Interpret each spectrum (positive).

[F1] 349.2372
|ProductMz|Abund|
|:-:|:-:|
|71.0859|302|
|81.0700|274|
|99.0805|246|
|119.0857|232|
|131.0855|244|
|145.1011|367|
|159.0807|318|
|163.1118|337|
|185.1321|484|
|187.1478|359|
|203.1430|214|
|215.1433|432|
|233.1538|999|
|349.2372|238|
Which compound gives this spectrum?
Ion formula C21H33O4+; adduct and structure open. Elutes at 7.7 min.
Peak formulas, by exact mass: m/z 349.2372 C21H33O4+ (precursor); m/z 233.1538 C15H21O2+; m/z 215.1433 C15H19O+; m/z 203.1430 C14H19O+; m/z 187.1478 C14H19+; m/z 185.1321 C14H17+; m/z 163.1118 C11H15O+; m/z 159.0807 C11H11O+; m/z 145.1011 C11H13+; m/z 131.0855 C10H11+; m/z 119.0857 C9H11+; m/z 99.0805 C6H11O+; m/z 81.0700 C6H9+; m/z 71.0859 C5H11+

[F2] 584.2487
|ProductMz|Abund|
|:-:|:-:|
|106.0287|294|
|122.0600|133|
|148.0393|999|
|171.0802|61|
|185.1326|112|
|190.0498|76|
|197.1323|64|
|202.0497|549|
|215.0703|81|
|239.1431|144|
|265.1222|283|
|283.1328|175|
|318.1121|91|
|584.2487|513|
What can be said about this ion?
[M+H]+ of Pyripyropene A (C31H37NO10); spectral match. CC(=O)OCC1(C)C(OC(C)=O)CCC2(C)C1CC(OC(C)=O)C1(C)Oc3cc(-c4cccnc4)oc(=O)c3C(O)C21. Elutes at 7.7 min.
Peak formulas, by exact mass: m/z 584.2487 C31H38NO10+ (precursor); m/z 318.1121 C20H16NO3+; m/z 283.1328 C18H19O3+; m/z 265.1222 C18H17O2+; m/z 239.1431 C17H19O+; m/z 215.0703 C13H11O3+; m/z 202.0497 C11H8NO3+; m/z 197.1323 C15H17+; m/z 190.0498 C10H8NO3+; m/z 185.1326 C14H17+; m/z 171.0802 C12H11O+; m/z 148.0393 C8H6NO2+; m/z 122.0600 C7H8NO+; m/z 106.0287 C6H4NO+

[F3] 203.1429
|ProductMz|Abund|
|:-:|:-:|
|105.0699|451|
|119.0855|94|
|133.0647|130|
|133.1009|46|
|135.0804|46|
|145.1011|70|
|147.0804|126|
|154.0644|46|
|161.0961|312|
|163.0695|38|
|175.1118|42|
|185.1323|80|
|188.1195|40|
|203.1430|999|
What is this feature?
Ion formula C14H19O+; adduct and structure open. Possibly an in-source product of F1. Elutes at 7.7 min.
Peak formulas, by exact mass: m/z 203.1430 C14H19O+ (precursor); m/z 185.1323 C14H17+ (loss of H2O); m/z 175.1118 C12H15O+ (loss of C2H4); m/z 161.0961 C11H13O+ (loss of C3H6); m/z 147.0804 C10H11O+ (loss of C4H8); m/z 145.1011 C11H13+ (loss of C3H6O); m/z 135.0804 C9H11O+ (loss of C5H8); m/z 133.1009 C10H13+ (loss of C4H6O); m/z 133.0647 C9H9O+ (loss of C5H10); m/z 119.0855 C9H11+ (loss of C5H8O); m/z 105.0699 C8H9+ (loss of C6H10O)

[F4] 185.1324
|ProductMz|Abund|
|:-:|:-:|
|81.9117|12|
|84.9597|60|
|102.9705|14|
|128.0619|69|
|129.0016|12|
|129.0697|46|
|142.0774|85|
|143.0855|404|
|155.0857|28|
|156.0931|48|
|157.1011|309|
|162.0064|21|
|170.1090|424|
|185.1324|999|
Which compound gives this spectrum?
Ion formula C14H17+; adduct and structure open. Possibly formed in the source. Possibly an in-source product of F1. Elutes at 7.7 min.
Peak formulas, by exact mass: m/z 185.1324 C14H17+ (precursor); m/z 170.1090 C13H14+•; m/z 157.1011 C12H13+ (loss of C2H4); m/z 156.0931 C12H12+•; m/z 155.0857 C12H11+ (loss of C2H6); m/z 143.0855 C11H11+ (loss of C3H6); m/z 142.0774 C11H10+•; m/z 129.0697 C10H9+ (loss of C4H8); m/z 128.0619 C10H8+•

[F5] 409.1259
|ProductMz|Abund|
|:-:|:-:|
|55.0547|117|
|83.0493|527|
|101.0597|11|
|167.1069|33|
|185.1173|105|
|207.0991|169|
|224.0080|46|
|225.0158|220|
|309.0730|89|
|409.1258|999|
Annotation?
Level 2: [3-hydroxy-3-methyl-1-(7-oxofuro[3,2-g]chromen-9-yl)oxybutan-2-yl] (Z)-2-methylbut-2-enoate | C21H22O7 | [M+Na]+ | CC=C(C)C(=O)OC(COc1c2occc2cc2ccc(=O)oc12)C(C)(C)O Could also be [3-hydroxy-2-methyl-4-(7-oxofuro[3,2-g]chromen-9-yl)oxybutan-2-yl] (Z)-2-methylbut-2-enoate (CC=C(C)C(=O)OC(C)(C)C(O)COc1c2occc2cc2ccc(=O)oc12). Elutes at 7.8 min.
Peak formulas, by exact mass: m/z 409.1258 C21H22NaO7+ (precursor); m/z 309.0730 C16H14NaO5+; m/z 225.0158 C11H6NaO4+; m/z 207.0991 C10H16NaO3+; m/z 185.1173 C10H17O3+; m/z 167.1069 C10H15O2+; m/z 83.0493 C5H7O+; m/z 55.0547 C4H7+

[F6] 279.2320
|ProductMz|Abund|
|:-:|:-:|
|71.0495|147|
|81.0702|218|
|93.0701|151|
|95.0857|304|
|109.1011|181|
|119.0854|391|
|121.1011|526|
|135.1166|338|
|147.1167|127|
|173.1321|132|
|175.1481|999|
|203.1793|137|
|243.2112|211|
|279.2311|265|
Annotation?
Ion formula C18H31O2+; adduct and structure open. Elutes at 8.0 min.
Peak formulas, by exact mass: m/z 279.2311 C18H31O2+ (precursor); m/z 243.2112 C18H27+ (loss of 2 H2O); m/z 203.1793 C15H23+ (loss of C3H8O2); m/z 175.1481 C13H19+; m/z 147.1167 C11H15+; m/z 135.1166 C10H15+; m/z 121.1011 C9H13+; m/z 119.0854 C9H11+; m/z 109.1011 C8H13+; m/z 95.0857 C7H11+; m/z 93.0701 C7H9+; m/z 81.0702 C6H9+; m/z 71.0495 C4H7O+

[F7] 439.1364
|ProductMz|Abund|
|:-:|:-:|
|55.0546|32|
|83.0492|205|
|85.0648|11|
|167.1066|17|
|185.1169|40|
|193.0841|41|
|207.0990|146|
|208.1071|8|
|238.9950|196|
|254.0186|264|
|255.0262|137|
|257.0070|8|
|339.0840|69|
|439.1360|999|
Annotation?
C22H24NaO8+; most likely C22H24O8 as [M+Na]+. No structure assigned. Elutes at 8.0 min.
Peak formulas, by exact mass: m/z 439.1360 C22H24NaO8+ (precursor); m/z 339.0840 C17H16NaO6+; m/z 255.0262 C12H8NaO5+; m/z 254.0186 C12H7NaO5+•; m/z 207.0990 C10H16NaO3+; m/z 193.0841 C9H14NaO3+; m/z 185.1169 C10H17O3+; m/z 167.1066 C10H15O2+; m/z 85.0648 C5H9O+; m/z 83.0492 C5H7O+; m/z 55.0546 C4H7+
Structure candidates for C22H24O8 [M+Na]+, most likely first: CC=C(C)C(=O)OC(COc1c2occc2c(OC)c2ccc(=O)oc12)C(C)(C)O (0.27); 7H-Furo[3,2-g][1]benzopyran, 2-butenoic acid deriv., CC=C(C)C(=O)OC(COc1c2ccoc2c(OC)c2oc(=O)ccc12)C(C)(C)O (0.25); not listed (0.48)

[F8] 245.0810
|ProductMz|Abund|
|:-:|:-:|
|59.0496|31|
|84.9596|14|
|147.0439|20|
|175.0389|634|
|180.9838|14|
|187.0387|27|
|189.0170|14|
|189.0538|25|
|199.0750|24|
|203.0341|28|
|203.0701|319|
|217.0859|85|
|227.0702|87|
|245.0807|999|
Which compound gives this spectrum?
C14H13O4+; most likely C14H12O4 as [M+H]+. No structure assigned. Elutes at 8.0 min.
Peak formulas, by exact mass: m/z 245.0807 C14H13O4+ (precursor); m/z 227.0702 C14H11O3+ (loss of H2O); m/z 217.0859 C13H13O3+ (loss of CO); m/z 203.0701 C12H11O3+ (loss of C2H2O); m/z 203.0341 C11H7O4+ (loss of C3H6); m/z 187.0387 C11H7O3+ (loss of C3H6O); m/z 175.0389 C10H7O3+ (loss of C4H6O); m/z 59.0496 C3H7O+

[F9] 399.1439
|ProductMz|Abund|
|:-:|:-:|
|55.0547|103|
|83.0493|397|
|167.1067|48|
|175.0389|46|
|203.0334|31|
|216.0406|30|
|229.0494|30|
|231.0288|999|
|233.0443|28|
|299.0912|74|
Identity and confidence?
Ion formula C22H23O7+; adduct and structure open. Elutes at 8.0 min.
Peak formulas, by exact mass: m/z 299.0912 C17H15O5+; m/z 231.0288 C12H7O5+; m/z 175.0389 C10H7O3+; m/z 167.1067 C10H15O2+; m/z 83.0493 C5H7O+; m/z 55.0547 C4H7+
Structure candidates, most likely first: CC=C(C)C(=O)OC(COc1c2occc2c(OC)c2ccc(=O)oc12)C(C)(C)O as [M+H-H2O]+ (0.21); 7H-Furo[3,2-g][1]benzopyran, 2-butenoic acid deriv., CC=C(C)C(=O)OC(COc1c2ccoc2c(OC)c2oc(=O)ccc12)C(C)(C)O as [M+H-H2O]+ (0.12); C=C(C)C(COc1c2occc2c(OC)c2ccc(=O)oc12)OC(=O)C(C)=CC as [M+H]+ (in silico) (0.05); not listed (0.62)

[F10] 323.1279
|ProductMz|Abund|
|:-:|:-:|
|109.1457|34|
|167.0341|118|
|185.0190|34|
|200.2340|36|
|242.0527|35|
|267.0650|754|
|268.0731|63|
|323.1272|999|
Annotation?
[M+H]+ of C20H18O4: Licoflavone A, CC(C)=CCc1cc2c(=O)cc(-c3ccc(O)cc3)oc2cc1O, or an isomer much like it. Elutes at 8.1 min.
Peak formulas, by exact mass: m/z 323.1272 C20H19O4+ (precursor); m/z 267.0650 C16H11O4+ (loss of C4H8); m/z 167.0341 C8H7O4+

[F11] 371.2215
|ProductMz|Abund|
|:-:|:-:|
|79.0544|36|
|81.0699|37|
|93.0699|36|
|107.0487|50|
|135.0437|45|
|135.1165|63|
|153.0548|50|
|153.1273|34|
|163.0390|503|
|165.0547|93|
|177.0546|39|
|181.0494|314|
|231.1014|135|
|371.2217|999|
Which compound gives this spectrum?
Ion formula C23H31O4+; adduct and structure open. Elutes at 8.3 min.
Peak formulas, by exact mass: m/z 371.2217 C23H31O4+ (precursor); m/z 231.1014 C14H15O3+; m/z 181.0494 C9H9O4+; m/z 177.0546 C10H9O3+; m/z 165.0547 C9H9O3+; m/z 163.0390 C9H7O3+; m/z 153.1273 C10H17O+; m/z 153.0548 C8H9O3+; m/z 135.1165 C10H15+; m/z 135.0437 C8H7O2+; m/z 107.0487 C7H7O+; m/z 93.0699 C7H9+; m/z 81.0699 C6H9+; m/z 79.0544 C6H7+

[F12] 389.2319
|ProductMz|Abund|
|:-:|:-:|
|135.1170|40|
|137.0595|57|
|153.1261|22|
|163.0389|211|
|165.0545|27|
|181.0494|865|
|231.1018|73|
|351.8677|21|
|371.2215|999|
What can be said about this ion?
Ion formula C23H33O5+; adduct and structure open. Elutes at 8.3 min.
Peak formulas, by exact mass: m/z 371.2215 C23H31O4+ (loss of H2O); m/z 231.1018 C14H15O3+; m/z 181.0494 C9H9O4+; m/z 163.0389 C9H7O3+; m/z 137.0595 C8H9O2+

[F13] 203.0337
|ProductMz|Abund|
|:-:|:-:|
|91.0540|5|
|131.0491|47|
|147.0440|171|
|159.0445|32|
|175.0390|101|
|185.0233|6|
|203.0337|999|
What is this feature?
Ion formula C11H7O4+; adduct and structure open. Likely class: Coumarins and derivatives. Elutes at 8.5 min.
Peak formulas, by exact mass: m/z 203.0337 C11H7O4+ (precursor); m/z 175.0390 C10H7O3+ (loss of CO); m/z 159.0445 C10H7O2+ (loss of CO2); m/z 147.0440 C9H7O2+ (loss of C2O2); m/z 131.0491 C9H7O+ (loss of C2O3)

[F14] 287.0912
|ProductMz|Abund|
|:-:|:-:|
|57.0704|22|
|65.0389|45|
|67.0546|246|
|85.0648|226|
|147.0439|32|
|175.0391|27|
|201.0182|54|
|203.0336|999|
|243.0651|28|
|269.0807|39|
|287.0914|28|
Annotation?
C16H15O5+; most likely C16H14O5 as [M+H]+. No structure assigned. Likely class: Coumarins and derivatives. Elutes at 8.5 min.
Peak formulas, by exact mass: m/z 287.0914 C16H15O5+ (precursor); m/z 203.0336 C11H7O4+ (loss of C5H8O); m/z 85.0648 C5H9O+; m/z 67.0546 C5H7+; m/z 65.0389 C5H5+
Structure candidates, most likely first: Heraclenin, CC1(C)OC1COc1c2occc2cc2ccc(=O)oc12 as [M+H]+ (0.27); HY-N3480, C=C(C)C(O)COc1c2occc2cc2ccc(=O)oc12 as [M+H]+ (0.07); Heraclenol, CC(C)(O)C(O)COc1c2occc2cc2ccc(=O)oc12 as [M+H-H2O]+ (0.05); not listed (0.61)

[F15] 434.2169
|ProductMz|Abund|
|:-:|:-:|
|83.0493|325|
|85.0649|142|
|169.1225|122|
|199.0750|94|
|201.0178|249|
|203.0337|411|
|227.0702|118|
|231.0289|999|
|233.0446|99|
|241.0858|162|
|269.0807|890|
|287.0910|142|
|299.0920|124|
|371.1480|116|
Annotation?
C23H32NO7+; most likely C23H28O7 as [M+NH4]+. No structure assigned. Elutes at 8.5 min.
Peak formulas, by exact mass: m/z 371.1480 C21H23O6+ (loss of C2H9NO); m/z 287.0910 C16H15O5+; m/z 241.0858 C15H13O3+; m/z 233.0446 C12H9O5+; m/z 231.0289 C12H7O5+; m/z 227.0702 C14H11O3+; m/z 203.0337 C11H7O4+; m/z 199.0750 C13H11O2+; m/z 169.1225 C10H17O2+; m/z 85.0649 C5H9O+; m/z 83.0493 C5H7O+
Structure candidates for C23H28O7 [M+NH4]+, most likely first: CCOC(C)(C)C(COc1c2occc2cc2ccc(=O)oc12)OC(=O)CC(C)C (in silico) (0.16); not listed (0.84)

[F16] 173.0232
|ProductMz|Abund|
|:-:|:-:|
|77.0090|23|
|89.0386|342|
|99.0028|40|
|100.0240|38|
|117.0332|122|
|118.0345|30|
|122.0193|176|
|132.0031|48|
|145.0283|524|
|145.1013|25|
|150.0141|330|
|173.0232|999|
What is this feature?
Ion formula C10H5O3+; adduct and structure open. Elutes at 8.5 min.
Peak formulas, by exact mass: m/z 173.0232 C10H5O3+ (precursor); m/z 145.0283 C9H5O2+ (loss of CO); m/z 117.0332 C8H5O+ (loss of C2O2); m/z 89.0386 C7H5+ (loss of C3O3)
Structure candidates for C10H4O3 [M+H]+, most likely first: O=c1oc(=O)c2c3ccccc3c1=2 (0.08); naphtho[1,2-b]oxirene-2,3-dione, O=c1c2oc=2c2ccccc2c1=O (0.07); not listed (0.85)

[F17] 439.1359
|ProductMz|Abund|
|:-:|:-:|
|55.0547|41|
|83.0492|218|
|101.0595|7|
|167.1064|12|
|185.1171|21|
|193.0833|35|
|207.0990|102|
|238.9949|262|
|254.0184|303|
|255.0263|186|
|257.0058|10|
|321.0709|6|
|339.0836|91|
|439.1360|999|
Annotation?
Ion formula C22H24NaO8+; adduct and structure open. Elutes at 8.6 min.
Peak formulas, by exact mass: m/z 439.1360 C22H24NaO8+ (precursor); m/z 339.0836 C17H16NaO6+; m/z 255.0263 C12H8NaO5+; m/z 254.0184 C12H7NaO5+•; m/z 207.0990 C10H16NaO3+; m/z 193.0833 C9H14NaO3+; m/z 185.1171 C10H17O3+; m/z 83.0492 C5H7O+; m/z 55.0547 C4H7+

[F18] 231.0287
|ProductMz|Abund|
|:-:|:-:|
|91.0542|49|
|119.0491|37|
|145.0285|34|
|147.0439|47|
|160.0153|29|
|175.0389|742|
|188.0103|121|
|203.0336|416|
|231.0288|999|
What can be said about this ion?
Ion formula C12H7O5+; adduct and structure open. Possibly formed in the source. Elutes at 8.6 min.
Peak formulas, by exact mass: m/z 231.0288 C12H7O5+ (precursor); m/z 203.0336 C11H7O4+ (loss of CO); m/z 175.0389 C10H7O3+ (loss of C2O2); m/z 147.0439 C9H7O2+ (loss of C3O3); m/z 145.0285 C9H5O2+ (loss of C3H2O3)

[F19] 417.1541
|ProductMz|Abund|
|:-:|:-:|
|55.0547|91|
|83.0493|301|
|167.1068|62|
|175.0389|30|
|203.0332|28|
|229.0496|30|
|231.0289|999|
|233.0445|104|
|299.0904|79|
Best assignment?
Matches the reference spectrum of [3-hydroxy-1-(4-methoxy-7-oxofuro[3,2-g]chromen-9-yl)oxy-3-methylbutan-2-yl] (E)-2-methylbut-2-enoate. Formula C22H24O8, ion [M+H]+, structure CC=C(C)C(=O)OC(COc1c2occc2c(OC)c2ccc(=O)oc12)C(C)(C)O. Elutes at 8.6 min.
Peak formulas, by exact mass: m/z 299.0904 C17H15O5+; m/z 233.0445 C12H9O5+ (piece *Oc1c2occc2c(OC)c2ccc(=O)oc12); m/z 231.0289 C12H7O5+ (piece *Oc1c2occc2c(OC)c2ccc(=O)oc12); m/z 229.0496 C13H9O4+; m/z 203.0332 C11H7O4+; m/z 175.0389 C10H7O3+; m/z 167.1068 C10H15O2+; m/z 83.0493 C5H7O+ (piece *C(=O)C(C)=CC); m/z 55.0547 C4H7+ (piece *C(C)=CC)

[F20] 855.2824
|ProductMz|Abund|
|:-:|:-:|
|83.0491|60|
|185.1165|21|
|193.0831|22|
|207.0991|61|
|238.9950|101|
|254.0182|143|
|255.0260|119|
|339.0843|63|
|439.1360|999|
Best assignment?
Ion formula C44H48NaO16+; adduct and structure open. Elutes at 8.6 min.
Peak formulas, by exact mass: m/z 439.1360 C22H24NaO8+; m/z 339.0843 C17H16NaO6+; m/z 255.0260 C12H8NaO5+; m/z 254.0182 C12H7NaO5+•; m/z 207.0991 C10H16NaO3+; m/z 83.0491 C5H7O+

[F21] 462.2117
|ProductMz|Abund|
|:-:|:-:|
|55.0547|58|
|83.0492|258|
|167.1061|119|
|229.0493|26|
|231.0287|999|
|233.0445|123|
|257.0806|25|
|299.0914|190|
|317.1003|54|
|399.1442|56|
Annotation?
C24H32NO8+; most likely C24H28O8 as [M+NH4]+. No structure assigned. Likely class: Coumarins and derivatives. Elutes at 8.6 min.
Peak formulas, by exact mass: m/z 399.1442 C22H23O7+ (loss of C2H9NO); m/z 299.0914 C17H15O5+; m/z 233.0445 C12H9O5+; m/z 231.0287 C12H7O5+; m/z 167.1061 C10H15O2+; m/z 83.0492 C5H7O+; m/z 55.0547 C4H7+
Structure candidates for C24H28O8 [M+NH4]+, most likely first: CC=C(C)C(=O)OC(COc1c2occc2c(OC)c2ccc(=O)oc12)C(C)(C)OCC (in silico) (0.20); not listed (0.80)

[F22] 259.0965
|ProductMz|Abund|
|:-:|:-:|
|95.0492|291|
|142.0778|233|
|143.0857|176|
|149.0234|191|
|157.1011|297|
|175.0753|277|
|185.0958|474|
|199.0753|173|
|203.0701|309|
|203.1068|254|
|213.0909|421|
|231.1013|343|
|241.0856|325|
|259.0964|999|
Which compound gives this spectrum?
Ion formula C15H15O4+; adduct and structure open. Elutes at 8.7 min.
Peak formulas, by exact mass: m/z 259.0964 C15H15O4+ (precursor); m/z 241.0856 C15H13O3+ (loss of H2O); m/z 231.1013 C14H15O3+ (loss of CO); m/z 213.0909 C14H13O2+ (loss of CH2O2); m/z 203.1068 C13H15O2+ (loss of C2O2); m/z 203.0701 C12H11O3+ (loss of C3H4O); m/z 199.0753 C13H11O2+ (loss of C2H4O2); m/z 185.0958 C13H13O+ (loss of C2H2O3); m/z 175.0753 C11H11O2+ (loss of C4H4O2); m/z 157.1011 C12H13+; m/z 149.0234 C8H5O3+; m/z 143.0857 C11H11+; m/z 142.0778 C11H10+•; m/z 95.0492 C6H7O+

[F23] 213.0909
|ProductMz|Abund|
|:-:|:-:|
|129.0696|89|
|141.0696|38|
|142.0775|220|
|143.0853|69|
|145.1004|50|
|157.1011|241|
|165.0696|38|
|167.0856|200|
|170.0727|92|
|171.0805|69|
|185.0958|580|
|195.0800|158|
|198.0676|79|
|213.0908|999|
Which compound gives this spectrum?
Ion formula C14H13O2+; adduct and structure open. Co-elutes with F22, which gives this ion as a fragment: possibly formed in the source. Elutes at 8.7 min.
Peak formulas, by exact mass: m/z 213.0908 C14H13O2+ (precursor); m/z 198.0676 C13H10O2+•; m/z 195.0800 C14H11O+ (loss of H2O); m/z 185.0958 C13H13O+ (loss of CO); m/z 171.0805 C12H11O+ (loss of C2H2O); m/z 170.0727 C12H10O+•; m/z 167.0856 C13H11+ (loss of CH2O2); m/z 165.0696 C13H9+ (loss of CH4O2); m/z 157.1011 C12H13+ (loss of C2O2); m/z 143.0853 C11H11+ (loss of C3H2O2); m/z 142.0775 C11H10+•; m/z 141.0696 C11H9+ (loss of C3H4O2); m/z 129.0696 C10H9+ (loss of C4H4O2)

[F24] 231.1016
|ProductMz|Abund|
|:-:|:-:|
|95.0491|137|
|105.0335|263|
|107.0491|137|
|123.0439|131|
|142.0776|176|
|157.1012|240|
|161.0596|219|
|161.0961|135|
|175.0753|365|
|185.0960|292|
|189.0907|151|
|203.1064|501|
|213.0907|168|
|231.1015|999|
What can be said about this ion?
Ion formula C14H15O3+; adduct and structure open. Co-elutes with F22, which gives this ion as a fragment: possibly formed in the source. Elutes at 8.7 min.
Peak formulas, by exact mass: m/z 231.1015 C14H15O3+ (precursor); m/z 213.0907 C14H13O2+ (loss of H2O); m/z 203.1064 C13H15O2+ (loss of CO); m/z 189.0907 C12H13O2+ (loss of C2H2O); m/z 185.0960 C13H13O+ (loss of CH2O2); m/z 175.0753 C11H11O2+ (loss of C3H4O); m/z 161.0961 C11H13O+ (loss of C3H2O2); m/z 161.0596 C10H9O2+ (loss of C4H6O); m/z 157.1012 C12H13+ (loss of C2H2O3); m/z 142.0776 C11H10+•; m/z 123.0439 C7H7O2+; m/z 107.0491 C7H7O+; m/z 105.0335 C7H5O+; m/z 95.0491 C6H7O+

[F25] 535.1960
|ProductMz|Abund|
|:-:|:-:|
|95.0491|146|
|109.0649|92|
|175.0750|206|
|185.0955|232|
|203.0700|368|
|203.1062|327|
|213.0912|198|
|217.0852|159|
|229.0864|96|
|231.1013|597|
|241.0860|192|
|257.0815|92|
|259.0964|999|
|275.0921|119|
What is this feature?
Ion formula C30H31O9+; adduct and structure open. Elutes at 8.7 min.
Peak formulas, by exact mass: m/z 275.0921 C15H15O5+; m/z 259.0964 C15H15O4+; m/z 257.0815 C15H13O4+; m/z 241.0860 C15H13O3+; m/z 231.1013 C14H15O3+; m/z 229.0864 C14H13O3+; m/z 217.0852 C13H13O3+; m/z 213.0912 C14H13O2+; m/z 203.1062 C13H15O2+; m/z 203.0700 C12H11O3+; m/z 185.0955 C13H13O+; m/z 175.0750 C11H11O2+; m/z 109.0649 C7H9O+; m/z 95.0491 C6H7O+

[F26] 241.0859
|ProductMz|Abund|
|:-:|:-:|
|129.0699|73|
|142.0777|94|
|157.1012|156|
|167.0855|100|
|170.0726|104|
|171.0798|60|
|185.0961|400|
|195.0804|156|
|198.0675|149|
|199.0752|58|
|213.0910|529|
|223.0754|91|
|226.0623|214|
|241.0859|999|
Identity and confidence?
Ion formula C15H13O3+; adduct and structure open. May be an in-source fragment of F22. Elutes at 8.7 min.
Peak formulas, by exact mass: m/z 241.0859 C15H13O3+ (precursor); m/z 226.0623 C14H10O3+•; m/z 223.0754 C15H11O2+ (loss of H2O); m/z 213.0910 C14H13O2+ (loss of CO); m/z 199.0752 C13H11O2+ (loss of C2H2O); m/z 198.0675 C13H10O2+•; m/z 195.0804 C14H11O+ (loss of CH2O2); m/z 185.0961 C13H13O+ (loss of C2O2); m/z 171.0798 C12H11O+ (loss of C3H2O2); m/z 170.0726 C12H10O+•; m/z 167.0855 C13H11+ (loss of C2H2O3); m/z 157.1012 C12H13+ (loss of C3O3); m/z 142.0777 C11H10+•; m/z 129.0699 C10H9+

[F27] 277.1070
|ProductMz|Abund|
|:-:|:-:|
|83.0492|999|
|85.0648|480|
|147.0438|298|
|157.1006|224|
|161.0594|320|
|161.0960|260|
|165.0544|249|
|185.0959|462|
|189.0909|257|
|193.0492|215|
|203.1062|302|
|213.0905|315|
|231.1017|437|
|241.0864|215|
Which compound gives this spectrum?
Ion formula C15H17O5+; adduct and structure open. Elutes at 8.7 min.
Peak formulas, by exact mass: m/z 241.0864 C15H13O3+ (loss of 2 H2O); m/z 231.1017 C14H15O3+ (loss of CH2O2); m/z 213.0905 C14H13O2+ (loss of CH2O2 + H2O); m/z 203.1062 C13H15O2+ (loss of C2H2O3); m/z 193.0492 C10H9O4+ (loss of C5H8O); m/z 189.0909 C12H13O2+ (loss of C3H4O3); m/z 185.0959 C13H13O+ (loss of C2H4O4); m/z 165.0544 C9H9O3+; m/z 161.0960 C11H13O+; m/z 161.0594 C10H9O2+; m/z 157.1006 C12H13+; m/z 147.0438 C9H7O2+; m/z 85.0648 C5H9O+; m/z 83.0492 C5H7O+

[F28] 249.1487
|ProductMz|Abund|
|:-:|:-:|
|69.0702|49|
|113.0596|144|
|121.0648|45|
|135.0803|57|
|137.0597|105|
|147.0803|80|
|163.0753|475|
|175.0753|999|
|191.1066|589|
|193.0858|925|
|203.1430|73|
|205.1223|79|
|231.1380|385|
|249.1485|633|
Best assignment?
Ion formula C15H21O3+; adduct and structure open. Elutes at 8.9 min.
Peak formulas, by exact mass: m/z 249.1485 C15H21O3+ (precursor); m/z 231.1380 C15H19O2+ (loss of H2O); m/z 205.1223 C13H17O2+ (loss of C2H4O); m/z 203.1430 C14H19O+ (loss of CH2O2); m/z 193.0858 C11H13O3+ (loss of C4H8); m/z 191.1066 C12H15O2+ (loss of C3H6O); m/z 175.0753 C11H11O2+ (loss of C4H10O); m/z 163.0753 C10H11O2+ (loss of C5H10O); m/z 147.0803 C10H11O+; m/z 137.0597 C8H9O2+; m/z 135.0803 C9H11O+; m/z 121.0648 C8H9O+; m/z 113.0596 C6H9O2+; m/z 69.0702 C5H9+

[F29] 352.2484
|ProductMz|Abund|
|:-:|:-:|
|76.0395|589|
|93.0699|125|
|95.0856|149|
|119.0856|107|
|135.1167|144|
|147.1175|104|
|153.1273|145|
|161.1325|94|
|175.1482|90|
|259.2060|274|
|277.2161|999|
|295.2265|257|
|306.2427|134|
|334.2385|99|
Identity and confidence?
Ion formula C20H34NO4+; adduct and structure open. Likely class: Carboxylic acids and derivatives. Elutes at 8.9 min.
Peak formulas, by exact mass: m/z 334.2385 C20H32NO3+ (loss of H2O); m/z 306.2427 C19H32NO2+ (loss of CH2O2); m/z 295.2265 C18H31O3+ (loss of C2H3NO); m/z 277.2161 C18H29O2+ (loss of C2H5NO2); m/z 259.2060 C18H27O+ (loss of C2H7NO3); m/z 175.1482 C13H19+; m/z 161.1325 C12H17+; m/z 153.1273 C10H17O+; m/z 147.1175 C11H15+; m/z 135.1167 C10H15+; m/z 119.0856 C9H11+; m/z 95.0856 C7H11+; m/z 93.0699 C7H9+; m/z 76.0395 C2H6NO2+

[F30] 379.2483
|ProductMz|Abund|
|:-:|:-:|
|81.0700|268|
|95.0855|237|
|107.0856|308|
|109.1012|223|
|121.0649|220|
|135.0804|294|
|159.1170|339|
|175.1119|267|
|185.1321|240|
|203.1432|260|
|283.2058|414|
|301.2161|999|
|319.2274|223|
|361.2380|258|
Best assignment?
Putatively 5-[5-(acetyloxymethyl)-1,2,4a-trimethyl-7-oxo-3,4,8,8a-tetrahydro-2H-naphthalen-1-yl]-3-methylpentanoic acid (C22H34O5, [M+H]+): CC(=O)OCC1=CC(=O)CC2C1(C)CCC(C)C2(C)CCC(C)CC(=O)O. Elutes at 9.0 min.
Peak formulas, by exact mass: m/z 361.2380 C22H33O4+ (loss of H2O); m/z 319.2274 C20H31O3+ (loss of C2H4O2); m/z 301.2161 C20H29O2+ (loss of C2H6O3); m/z 283.2058 C20H27O+ (loss of C2H8O4); m/z 203.1432 C14H19O+; m/z 185.1321 C14H17+; m/z 175.1119 C12H15O+; m/z 159.1170 C12H15+; m/z 135.0804 C9H11O+; m/z 121.0649 C8H9O+; m/z 109.1012 C8H13+; m/z 107.0856 C8H11+; m/z 95.0855 C7H11+; m/z 81.0700 C6H9+

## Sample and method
Mass spectrometer: Q Exactive
Preparation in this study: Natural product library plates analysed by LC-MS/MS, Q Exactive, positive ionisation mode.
Method: Q Exactive, positive mode
Material: natural product library plate
Project: NIH NPAC ACONN Natural Products - Q-Exactive - Positive
Tags: Natural Products
